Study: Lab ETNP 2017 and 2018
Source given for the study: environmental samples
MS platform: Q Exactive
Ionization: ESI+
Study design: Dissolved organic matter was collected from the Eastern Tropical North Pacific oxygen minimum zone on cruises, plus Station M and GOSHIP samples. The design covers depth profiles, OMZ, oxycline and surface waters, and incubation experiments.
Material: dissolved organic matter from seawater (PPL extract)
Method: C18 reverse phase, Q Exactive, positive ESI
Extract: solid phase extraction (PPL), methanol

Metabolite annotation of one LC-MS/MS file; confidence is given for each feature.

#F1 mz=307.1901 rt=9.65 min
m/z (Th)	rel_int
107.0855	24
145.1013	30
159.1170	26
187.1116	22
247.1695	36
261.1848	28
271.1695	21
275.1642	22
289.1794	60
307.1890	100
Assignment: The ion is C18H27O4+. Estimated probability 0.99.
Peaks: m/z 307.1890 C18H27O4+ (precursor); m/z 289.1794 C18H25O3+ (loss of H2O); m/z 275.1642 C17H23O3+ (loss of CH4O); m/z 271.1695 C18H23O2+ (loss of 2 H2O); m/z 261.1848 C17H25O2+ (loss of CH2O2); m/z 247.1695 C16H23O2+ (loss of C2H4O2); m/z 187.1116 C13H15O+; m/z 159.1170 C12H15+; m/z 145.1013 C11H13+; m/z 107.0855 C8H11+

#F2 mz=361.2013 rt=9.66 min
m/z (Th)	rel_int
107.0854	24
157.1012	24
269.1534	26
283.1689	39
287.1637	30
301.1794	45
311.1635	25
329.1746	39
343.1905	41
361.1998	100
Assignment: The ion is C21H29O5+. Estimated probability 1.00.
Peaks: m/z 361.1998 C21H29O5+ (precursor); m/z 343.1905 C21H27O4+ (loss of H2O); m/z 329.1746 C20H25O4+ (loss of CH4O); m/z 311.1635 C20H23O3+ (loss of CH6O2); m/z 301.1794 C19H25O3+ (loss of C2H4O2); m/z 287.1637 C18H23O3+ (loss of C3H6O2); m/z 283.1689 C19H23O2+ (loss of C2H6O3); m/z 269.1534 C18H21O2+ (loss of C3H8O3); m/z 157.1012 C12H13+; m/z 107.0854 C8H11+

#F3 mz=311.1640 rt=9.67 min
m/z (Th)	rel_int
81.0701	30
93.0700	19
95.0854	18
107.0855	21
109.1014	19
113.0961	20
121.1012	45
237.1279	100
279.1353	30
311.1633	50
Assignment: The ion is C20H23O3+. Estimated probability 1.00. Co-elutes with F2, which gives this ion as a fragment: possibly formed in the source.
Peaks: m/z 311.1633 C20H23O3+ (precursor); m/z 237.1279 C17H17O+ (loss of C3H6O2); m/z 121.1012 C9H13+; m/z 113.0961 C7H13O+; m/z 109.1014 C8H13+; m/z 107.0855 C8H11+; m/z 95.0854 C7H11+; m/z 93.0700 C7H9+; m/z 81.0701 C6H9+

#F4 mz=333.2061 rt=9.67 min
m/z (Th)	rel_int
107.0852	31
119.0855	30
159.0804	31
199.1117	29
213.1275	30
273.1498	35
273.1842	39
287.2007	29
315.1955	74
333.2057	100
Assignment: The ion is C20H29O4+. Estimated probability 0.99.
Peaks: m/z 333.2057 C20H29O4+ (precursor); m/z 315.1955 C20H27O3+ (loss of H2O); m/z 287.2007 C19H27O2+ (loss of CH2O2); m/z 273.1842 C18H25O2+ (loss of C2H4O2); m/z 273.1498 C17H21O3+ (loss of C3H8O); m/z 213.1275 C15H17O+; m/z 199.1117 C14H15O+; m/z 159.0804 C11H11O+; m/z 119.0855 C9H11+; m/z 107.0852 C8H11+

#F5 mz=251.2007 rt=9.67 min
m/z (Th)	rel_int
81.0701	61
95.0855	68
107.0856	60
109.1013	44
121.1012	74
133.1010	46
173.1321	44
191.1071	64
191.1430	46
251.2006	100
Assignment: The ion is C16H27O2+. Estimated probability 1.00.
Peaks: m/z 251.2006 C16H27O2+ (precursor); m/z 191.1430 C13H19O+ (loss of C3H8O); m/z 173.1321 C13H17+ (loss of C3H10O2); m/z 133.1010 C10H13+; m/z 121.1012 C9H13+; m/z 109.1013 C8H13+; m/z 107.0856 C8H11+; m/z 95.0855 C7H11+; m/z 81.0701 C6H9+

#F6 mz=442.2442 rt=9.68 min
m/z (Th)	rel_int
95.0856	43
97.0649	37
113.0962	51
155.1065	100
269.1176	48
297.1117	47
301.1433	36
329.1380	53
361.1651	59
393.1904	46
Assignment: C22H36NO8+; most likely C22H32O8 as [M+NH4]+. No structure assigned. Estimated probability 0.95.
Peaks: m/z 393.1904 C21H29O7+ (loss of CH7NO); m/z 361.1651 C20H25O6+ (loss of C2H11NO2); m/z 329.1380 C19H21O5+; m/z 155.1065 C9H15O2+; m/z 113.0962 C7H13O+; m/z 97.0649 C6H9O+; m/z 95.0856 C7H11+

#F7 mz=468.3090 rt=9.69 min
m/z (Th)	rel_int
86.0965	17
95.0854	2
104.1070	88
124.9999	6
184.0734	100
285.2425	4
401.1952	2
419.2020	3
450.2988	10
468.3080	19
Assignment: LPC 14:0, C22H46NO7P, [M+H]+; lysophosphatidylcholine by its class-specific fragments.
Peaks: m/z 468.3080 C22H47NO7P+ (precursor); m/z 450.2988 C22H45NO6P+ (loss of H2O); m/z 184.0734 C5H15NO4P+; m/z 124.9999 C2H6O4P+; m/z 104.1070 C5H14NO+; m/z 86.0965 C5H12N+

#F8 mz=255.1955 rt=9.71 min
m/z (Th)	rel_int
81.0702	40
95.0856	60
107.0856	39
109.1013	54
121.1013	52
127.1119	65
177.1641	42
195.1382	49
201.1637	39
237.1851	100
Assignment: The ion is C15H27O3+. Estimated probability 0.99.
Peaks: m/z 237.1851 C15H25O2+ (loss of H2O); m/z 201.1637 C15H21+ (loss of 3 H2O); m/z 195.1382 C12H19O2+ (loss of C3H8O); m/z 177.1641 C13H21+ (loss of C2H6O3); m/z 127.1119 C8H15O+; m/z 121.1013 C9H13+; m/z 109.1013 C8H13+; m/z 107.0856 C8H11+; m/z 95.0856 C7H11+; m/z 81.0702 C6H9+

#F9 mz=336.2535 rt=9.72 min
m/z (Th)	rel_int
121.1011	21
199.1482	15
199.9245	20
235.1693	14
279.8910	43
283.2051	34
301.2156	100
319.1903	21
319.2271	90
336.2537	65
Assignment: C20H34NO3+; most likely C20H30O3 as [M+NH4]+. No structure assigned. Estimated probability 0.94.
Peaks: m/z 336.2537 C20H34NO3+ (precursor); m/z 319.2271 C20H31O3+ (loss of NH3); m/z 301.2156 C20H29O2+ (loss of H2O + NH3); m/z 283.2051 C20H27O+ (loss of 2 H2O + NH3); m/z 235.1693 C15H23O2+; m/z 121.1011 C9H13+

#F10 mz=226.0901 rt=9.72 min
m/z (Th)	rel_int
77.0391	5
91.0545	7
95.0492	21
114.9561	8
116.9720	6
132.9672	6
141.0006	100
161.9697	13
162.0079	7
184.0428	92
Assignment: C11H16NO2S+; most likely C11H15NO2S as [M+H]+. No structure assigned. Likely class: Benzene and substituted derivatives. Estimated probability 0.92.
Chance of each structure for C11H15NO2S [M+H]+: N-pent-4-en-2-ylbenzenesulfonamide, C=CCC(C)NS(=O)(=O)c1ccccc1 0.17; not listed 0.83
Peaks: m/z 184.0428 C8H10NO2S+ (loss of C3H6); m/z 141.0006 C6H5O2S+ (loss of C5H11N); m/z 95.0492 C6H7O+; m/z 91.0545 C7H7+; m/z 77.0391 C6H5+

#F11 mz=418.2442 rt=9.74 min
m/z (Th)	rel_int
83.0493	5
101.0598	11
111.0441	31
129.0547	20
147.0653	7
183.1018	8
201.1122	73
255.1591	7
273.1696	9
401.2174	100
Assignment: The ion is C20H36NO8+. Estimated probability 1.00.
Peaks: m/z 401.2174 C20H33O8+ (loss of NH3); m/z 273.1696 C14H25O5+; m/z 255.1591 C14H23O4+; m/z 201.1122 C10H17O4+; m/z 183.1018 C10H15O3+; m/z 147.0653 C6H11O4+; m/z 129.0547 C6H9O3+; m/z 111.0441 C6H7O2+; m/z 101.0598 C5H9O2+; m/z 83.0493 C5H7O+

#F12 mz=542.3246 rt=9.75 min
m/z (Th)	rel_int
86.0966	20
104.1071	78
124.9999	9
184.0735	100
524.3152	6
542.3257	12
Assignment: lysophosphatidylcholine; LPC 20:5; C28H48NO7P; [M+H]+. The chain is known only by its carbons and double bonds.
Peaks: m/z 542.3257 C28H49NO7P+ (precursor); m/z 524.3152 C28H47NO6P+ (loss of H2O); m/z 184.0735 C5H15NO4P+; m/z 124.9999 C2H6O4P+; m/z 104.1071 C5H14NO+; m/z 86.0966 C5H12N+

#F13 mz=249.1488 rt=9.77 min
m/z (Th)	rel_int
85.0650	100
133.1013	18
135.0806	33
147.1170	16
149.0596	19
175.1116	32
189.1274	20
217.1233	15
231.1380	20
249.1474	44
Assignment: C15H21O3+; most likely C15H20O3 as [M+H]+. No structure assigned. Estimated probability 0.86.
Peaks: m/z 249.1474 C15H21O3+ (precursor); m/z 231.1380 C15H19O2+ (loss of H2O); m/z 217.1233 C14H17O2+ (loss of CH4O); m/z 189.1274 C13H17O+ (loss of C2H4O2); m/z 175.1116 C12H15O+ (loss of C3H6O2); m/z 149.0596 C9H9O2+; m/z 147.1170 C11H15+; m/z 135.0806 C9H11O+; m/z 133.1013 C10H13+; m/z 85.0650 C5H9O+

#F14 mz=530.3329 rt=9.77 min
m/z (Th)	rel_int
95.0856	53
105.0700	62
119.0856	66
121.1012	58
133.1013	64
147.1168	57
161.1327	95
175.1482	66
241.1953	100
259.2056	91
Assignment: C27H48NO9+; most likely C27H44O9 as [M+NH4]+. No structure assigned. Estimated probability 0.97.
Peaks: m/z 259.2056 C18H27O+; m/z 241.1953 C18H25+; m/z 175.1482 C13H19+; m/z 161.1327 C12H17+; m/z 147.1168 C11H15+; m/z 133.1013 C10H13+; m/z 121.1012 C9H13+; m/z 119.0856 C9H11+; m/z 105.0700 C8H9+; m/z 95.0856 C7H11+

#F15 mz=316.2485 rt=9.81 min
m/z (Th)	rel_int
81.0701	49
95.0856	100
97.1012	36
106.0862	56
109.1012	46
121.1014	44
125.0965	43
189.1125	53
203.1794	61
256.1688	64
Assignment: The ion is C17H34NO4+. Estimated probability 1.00.
Peaks: m/z 203.1794 C15H23+; m/z 189.1125 C9H17O4+; m/z 125.0965 C8H13O+; m/z 121.1014 C9H13+; m/z 109.1012 C8H13+; m/z 97.1012 C7H13+; m/z 95.0856 C7H11+; m/z 81.0701 C6H9+

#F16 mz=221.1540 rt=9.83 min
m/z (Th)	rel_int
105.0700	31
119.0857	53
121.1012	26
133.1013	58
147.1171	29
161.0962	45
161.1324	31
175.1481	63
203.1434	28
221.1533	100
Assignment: The ion is C14H21O2+. Estimated probability 1.00.
Peaks: m/z 221.1533 C14H21O2+ (precursor); m/z 203.1434 C14H19O+ (loss of H2O); m/z 175.1481 C13H19+ (loss of CH2O2); m/z 161.1324 C12H17+ (loss of C2H4O2); m/z 161.0962 C11H13O+ (loss of C3H8O); m/z 147.1171 C11H15+ (loss of C3H6O2); m/z 133.1013 C10H13+ (loss of C4H8O2); m/z 121.1012 C9H13+; m/z 119.0857 C9H11+; m/z 105.0700 C8H9+

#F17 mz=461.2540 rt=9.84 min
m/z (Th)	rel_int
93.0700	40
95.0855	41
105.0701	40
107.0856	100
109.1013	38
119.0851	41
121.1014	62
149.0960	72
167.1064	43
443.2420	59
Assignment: No confident match or formula.

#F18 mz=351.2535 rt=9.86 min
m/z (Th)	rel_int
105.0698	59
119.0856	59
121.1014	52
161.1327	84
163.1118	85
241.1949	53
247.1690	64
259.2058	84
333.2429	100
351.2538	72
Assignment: C21H35O4+; most likely C21H34O4 as [M+H]+. No structure assigned. Estimated probability 0.87.
Peaks: m/z 351.2538 C21H35O4+ (precursor); m/z 333.2429 C21H33O3+ (loss of H2O); m/z 259.2058 C18H27O+ (loss of C3H8O3); m/z 247.1690 C16H23O2+; m/z 241.1949 C18H25+; m/z 163.1118 C11H15O+; m/z 161.1327 C12H17+; m/z 121.1014 C9H13+; m/z 119.0856 C9H11+; m/z 105.0698 C8H9+

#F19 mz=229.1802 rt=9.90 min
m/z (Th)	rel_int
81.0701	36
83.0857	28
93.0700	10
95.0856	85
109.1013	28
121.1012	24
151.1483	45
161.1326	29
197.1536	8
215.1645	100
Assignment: C13H25O3+; most likely C13H24O3 as [M+H]+. No structure assigned. Estimated probability 0.99.
Peaks: m/z 215.1645 C12H23O3+ (loss of CH2); m/z 197.1536 C12H21O2+ (loss of CH4O); m/z 161.1326 C12H17+ (loss of CH8O3); m/z 151.1483 C11H19+ (loss of C2H6O3); m/z 121.1012 C9H13+; m/z 109.1013 C8H13+; m/z 95.0856 C7H11+; m/z 93.0700 C7H9+; m/z 83.0857 C6H11+; m/z 81.0701 C6H9+

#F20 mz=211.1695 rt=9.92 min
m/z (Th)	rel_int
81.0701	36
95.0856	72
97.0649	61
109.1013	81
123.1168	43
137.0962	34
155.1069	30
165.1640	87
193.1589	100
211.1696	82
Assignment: The ion is C13H23O2+. Estimated probability 1.00.
Peaks: m/z 211.1696 C13H23O2+ (precursor); m/z 193.1589 C13H21O+ (loss of H2O); m/z 165.1640 C12H21+ (loss of CH2O2); m/z 155.1069 C9H15O2+ (loss of C4H8); m/z 137.0962 C9H13O+ (loss of C4H10O); m/z 123.1168 C9H15+ (loss of C4H8O2); m/z 109.1013 C8H13+; m/z 97.0649 C6H9O+; m/z 95.0856 C7H11+; m/z 81.0701 C6H9+

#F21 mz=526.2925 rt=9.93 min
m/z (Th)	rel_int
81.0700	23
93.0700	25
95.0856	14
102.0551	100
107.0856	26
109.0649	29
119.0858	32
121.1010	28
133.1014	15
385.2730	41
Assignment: LPE 22:6, C27H44NO7P, [M+H]+; lysophosphatidylethanolamine by its class-specific fragments.
Peaks: m/z 385.2730 C25H37O3+; m/z 133.1014 C10H13+; m/z 121.1010 C9H13+; m/z 119.0858 C9H11+; m/z 109.0649 C7H9O+; m/z 107.0856 C8H11+; m/z 102.0551 C4H8NO2+; m/z 95.0856 C7H11+; m/z 93.0700 C7H9+; m/z 81.0700 C6H9+

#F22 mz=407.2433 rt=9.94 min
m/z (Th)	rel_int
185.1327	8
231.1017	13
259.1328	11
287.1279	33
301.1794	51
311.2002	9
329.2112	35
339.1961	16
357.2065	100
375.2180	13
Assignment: C23H35O6+; most likely C23H34O6 as [M+H]+. No structure assigned. Estimated probability 0.90.
Peaks: m/z 375.2180 C22H31O5+ (loss of CH4O); m/z 357.2065 C22H29O4+ (loss of CH6O2); m/z 339.1961 C22H27O3+ (loss of CH8O3); m/z 329.2112 C21H29O3+ (loss of C2H6O3); m/z 311.2002 C21H27O2+ (loss of C2H8O4); m/z 301.1794 C19H25O3+; m/z 259.1328 C16H19O3+; m/z 231.1017 C14H15O3+; m/z 185.1327 C14H17+

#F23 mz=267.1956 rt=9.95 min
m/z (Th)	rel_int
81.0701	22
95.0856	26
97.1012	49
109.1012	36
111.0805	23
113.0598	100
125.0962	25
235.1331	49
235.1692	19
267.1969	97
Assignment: The ion is C16H27O3+. Estimated probability 1.00.
Peaks: m/z 267.1969 C16H27O3+ (precursor); m/z 235.1692 C15H23O2+ (loss of CH4O); m/z 125.0962 C8H13O+; m/z 113.0598 C6H9O2+; m/z 111.0805 C7H11O+; m/z 109.1012 C8H13+; m/z 97.1012 C7H13+; m/z 95.0856 C7H11+; m/z 81.0701 C6H9+

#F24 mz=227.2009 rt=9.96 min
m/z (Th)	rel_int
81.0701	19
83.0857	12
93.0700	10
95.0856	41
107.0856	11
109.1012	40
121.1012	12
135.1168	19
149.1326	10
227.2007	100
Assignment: C14H27O2+; most likely C14H26O2 as [M+H]+. No structure assigned. Estimated probability 0.95.
Peaks: m/z 227.2007 C14H27O2+ (precursor); m/z 149.1326 C11H17+ (loss of C3H10O2); m/z 121.1012 C9H13+; m/z 109.1012 C8H13+; m/z 107.0856 C8H11+; m/z 95.0856 C7H11+; m/z 93.0700 C7H9+; m/z 83.0857 C6H11+; m/z 81.0701 C6H9+

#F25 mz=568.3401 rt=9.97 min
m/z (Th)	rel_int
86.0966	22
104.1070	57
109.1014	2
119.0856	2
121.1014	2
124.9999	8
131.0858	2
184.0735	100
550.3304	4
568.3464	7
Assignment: Lipid: LPC 22:6 (C30H50NO7P, [M+H]+). Double-bond position and branching are not determined.
Peaks: m/z 568.3464 C30H51NO7P+ (precursor); m/z 184.0735 C5H15NO4P+; m/z 124.9999 C2H6O4P+; m/z 104.1070 C5H14NO+; m/z 86.0966 C5H12N+

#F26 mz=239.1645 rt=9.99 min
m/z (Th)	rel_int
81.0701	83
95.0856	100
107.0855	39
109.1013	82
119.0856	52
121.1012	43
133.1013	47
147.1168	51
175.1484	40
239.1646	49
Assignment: The ion is C14H23O3+. Estimated probability 1.00.
Peaks: m/z 239.1646 C14H23O3+ (precursor); m/z 175.1484 C13H19+ (loss of CH2O2 + H2O); m/z 147.1168 C11H15+ (loss of C3H8O3); m/z 133.1013 C10H13+; m/z 121.1012 C9H13+; m/z 119.0856 C9H11+; m/z 109.1013 C8H13+; m/z 107.0855 C8H11+; m/z 95.0856 C7H11+; m/z 81.0701 C6H9+

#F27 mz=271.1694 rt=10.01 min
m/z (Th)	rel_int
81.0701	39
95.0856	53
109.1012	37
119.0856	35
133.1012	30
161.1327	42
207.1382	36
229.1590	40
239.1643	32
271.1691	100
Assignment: The ion is C18H23O2+. Estimated probability 0.97.
Peaks: m/z 271.1691 C18H23O2+ (precursor); m/z 229.1590 C16H21O+ (loss of C2H2O); m/z 207.1382 C13H19O2+ (loss of C5H4); m/z 161.1327 C12H17+; m/z 133.1012 C10H13+; m/z 119.0856 C9H11+; m/z 109.1012 C8H13+; m/z 95.0856 C7H11+; m/z 81.0701 C6H9+

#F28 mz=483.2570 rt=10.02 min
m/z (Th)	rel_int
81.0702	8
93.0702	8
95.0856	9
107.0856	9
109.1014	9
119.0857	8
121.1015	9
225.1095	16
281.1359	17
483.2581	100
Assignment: C23H40NaO9+; most likely C23H40O9 as [M+Na]+. No structure assigned. Estimated probability 0.93.
Peaks: m/z 483.2581 C23H40NaO9+ (precursor); m/z 281.1359 C13H22NaO5+; m/z 225.1095 C10H18NaO4+; m/z 121.1015 C9H13+; m/z 119.0857 C9H11+; m/z 109.1014 C8H13+; m/z 107.0856 C8H11+; m/z 95.0856 C7H11+; m/z 93.0702 C7H9+; m/z 81.0702 C6H9+

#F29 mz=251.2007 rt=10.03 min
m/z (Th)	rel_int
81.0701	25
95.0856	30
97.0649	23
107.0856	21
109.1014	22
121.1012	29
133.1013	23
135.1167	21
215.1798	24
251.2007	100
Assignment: The ion is C16H27O2+. Estimated probability 1.00.
Peaks: m/z 251.2007 C16H27O2+ (precursor); m/z 215.1798 C16H23+ (loss of 2 H2O); m/z 135.1167 C10H15+; m/z 133.1013 C10H13+; m/z 121.1012 C9H13+; m/z 109.1014 C8H13+; m/z 107.0856 C8H11+; m/z 97.0649 C6H9O+; m/z 95.0856 C7H11+; m/z 81.0701 C6H9+

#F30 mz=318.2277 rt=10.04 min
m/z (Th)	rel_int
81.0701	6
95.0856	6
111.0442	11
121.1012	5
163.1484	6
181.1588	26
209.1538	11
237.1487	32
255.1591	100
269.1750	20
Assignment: C16H32NO5+; most likely C16H28O5 as [M+NH4]+. No structure assigned. Estimated probability 0.98.
Peaks: m/z 269.1750 C15H25O4+ (loss of CH7NO); m/z 255.1591 C14H23O4+ (loss of C2H9NO); m/z 237.1487 C14H21O3+ (loss of C2H11NO2); m/z 209.1538 C13H21O2+; m/z 181.1588 C12H21O+; m/z 163.1484 C12H19+; m/z 121.1012 C9H13+; m/z 111.0442 C6H7O2+; m/z 95.0856 C7H11+; m/z 81.0701 C6H9+

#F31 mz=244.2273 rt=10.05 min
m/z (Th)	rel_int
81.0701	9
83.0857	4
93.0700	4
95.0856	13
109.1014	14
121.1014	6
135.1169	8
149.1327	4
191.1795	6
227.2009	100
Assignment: C14H30NO2+; most likely C14H26O2 as [M+NH4]+. No structure assigned. Estimated probability 0.91.
Peaks: m/z 227.2009 C14H27O2+ (loss of NH3); m/z 191.1795 C14H23+ (loss of 2 H2O + NH3); m/z 149.1327 C11H17+ (loss of C3H13NO2); m/z 121.1014 C9H13+; m/z 109.1014 C8H13+; m/z 95.0856 C7H11+; m/z 93.0700 C7H9+; m/z 83.0857 C6H11+; m/z 81.0701 C6H9+

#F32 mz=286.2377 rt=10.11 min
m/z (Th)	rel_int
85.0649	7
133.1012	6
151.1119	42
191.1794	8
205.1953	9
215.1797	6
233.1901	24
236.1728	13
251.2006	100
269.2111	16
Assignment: C16H32NO3+; most likely C16H28O3 as [M+NH4]+. No structure assigned. Estimated probability 0.94.
Peaks: m/z 269.2111 C16H29O3+ (loss of NH3); m/z 251.2006 C16H27O2+ (loss of H2O + NH3); m/z 233.1901 C16H25O+ (loss of 2 H2O + NH3); m/z 215.1797 C16H23+ (loss of H9NO3); m/z 205.1953 C15H25+ (loss of CH7NO3); m/z 191.1794 C14H23+ (loss of C2H9NO3); m/z 151.1119 C10H15O+; m/z 133.1012 C10H13+; m/z 85.0649 C5H9O+

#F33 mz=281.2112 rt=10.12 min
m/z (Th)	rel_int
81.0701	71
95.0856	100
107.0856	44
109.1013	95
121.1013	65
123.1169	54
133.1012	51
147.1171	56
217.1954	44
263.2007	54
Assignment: The ion is C17H29O3+. Estimated probability 1.00.
Peaks: m/z 263.2007 C17H27O2+ (loss of H2O); m/z 217.1954 C16H25+ (loss of CH2O2 + H2O); m/z 147.1171 C11H15+; m/z 133.1012 C10H13+; m/z 123.1169 C9H15+; m/z 121.1013 C9H13+; m/z 109.1013 C8H13+; m/z 107.0856 C8H11+; m/z 95.0856 C7H11+; m/z 81.0701 C6H9+

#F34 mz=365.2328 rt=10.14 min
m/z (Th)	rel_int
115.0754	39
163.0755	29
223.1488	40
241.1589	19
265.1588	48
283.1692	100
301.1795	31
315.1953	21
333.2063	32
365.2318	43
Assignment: The ion is C21H33O5+. Estimated probability 1.00.
Peaks: m/z 365.2318 C21H33O5+ (precursor); m/z 333.2063 C20H29O4+ (loss of CH4O); m/z 315.1953 C20H27O3+ (loss of CH6O2); m/z 301.1795 C19H25O3+ (loss of C2H8O2); m/z 283.1692 C19H23O2+ (loss of C2H10O3); m/z 265.1588 C19H21O+; m/z 163.0755 C10H11O2+; m/z 115.0754 C6H11O2+

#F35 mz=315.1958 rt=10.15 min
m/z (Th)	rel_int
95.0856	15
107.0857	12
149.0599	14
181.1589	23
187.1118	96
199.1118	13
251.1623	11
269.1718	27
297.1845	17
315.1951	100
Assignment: The ion is C20H27O3+. Estimated probability 0.99.
Peaks: m/z 315.1951 C20H27O3+ (precursor); m/z 297.1845 C20H25O2+ (loss of H2O); m/z 199.1118 C14H15O+; m/z 187.1118 C13H15O+; m/z 181.1589 C12H21O+; m/z 149.0599 C9H9O2+; m/z 107.0857 C8H11+; m/z 95.0856 C7H11+

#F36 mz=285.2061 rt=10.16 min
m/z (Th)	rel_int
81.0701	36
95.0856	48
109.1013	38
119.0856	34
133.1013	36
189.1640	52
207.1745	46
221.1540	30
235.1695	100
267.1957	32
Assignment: C16H29O4+; most likely C16H28O4 as [M+H]+. No structure assigned. Estimated probability 0.87.
Peaks: m/z 267.1957 C16H27O3+ (loss of H2O); m/z 235.1695 C15H23O2+ (loss of CH6O2); m/z 221.1540 C14H21O2+ (loss of C2H8O2); m/z 207.1745 C14H23O+ (loss of C2H6O3); m/z 189.1640 C14H21+ (loss of C2H8O4); m/z 133.1013 C10H13+; m/z 119.0856 C9H11+; m/z 109.1013 C8H13+; m/z 95.0856 C7H11+; m/z 81.0701 C6H9+

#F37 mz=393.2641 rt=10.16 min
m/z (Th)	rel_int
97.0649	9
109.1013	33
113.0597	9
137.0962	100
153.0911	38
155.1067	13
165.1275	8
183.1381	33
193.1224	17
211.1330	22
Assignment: The ion is C23H37O5+. Estimated probability 0.99.
Peaks: m/z 211.1330 C12H19O3+; m/z 193.1224 C12H17O2+; m/z 183.1381 C11H19O2+; m/z 165.1275 C11H17O+; m/z 155.1067 C9H15O2+; m/z 153.0911 C9H13O2+; m/z 137.0962 C9H13O+; m/z 113.0597 C6H9O2+; m/z 109.1013 C8H13+; m/z 97.0649 C6H9O+

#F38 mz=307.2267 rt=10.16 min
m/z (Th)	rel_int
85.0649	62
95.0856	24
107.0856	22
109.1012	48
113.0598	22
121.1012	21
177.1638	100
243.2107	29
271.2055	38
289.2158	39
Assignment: The ion is C19H31O3+. Estimated probability 1.00.
Peaks: m/z 289.2158 C19H29O2+ (loss of H2O); m/z 271.2055 C19H27O+ (loss of 2 H2O); m/z 243.2107 C18H27+ (loss of CH2O2 + H2O); m/z 177.1638 C13H21+; m/z 121.1012 C9H13+; m/z 113.0598 C6H9O2+; m/z 109.1012 C8H13+; m/z 107.0856 C8H11+; m/z 95.0856 C7H11+; m/z 85.0649 C5H9O+
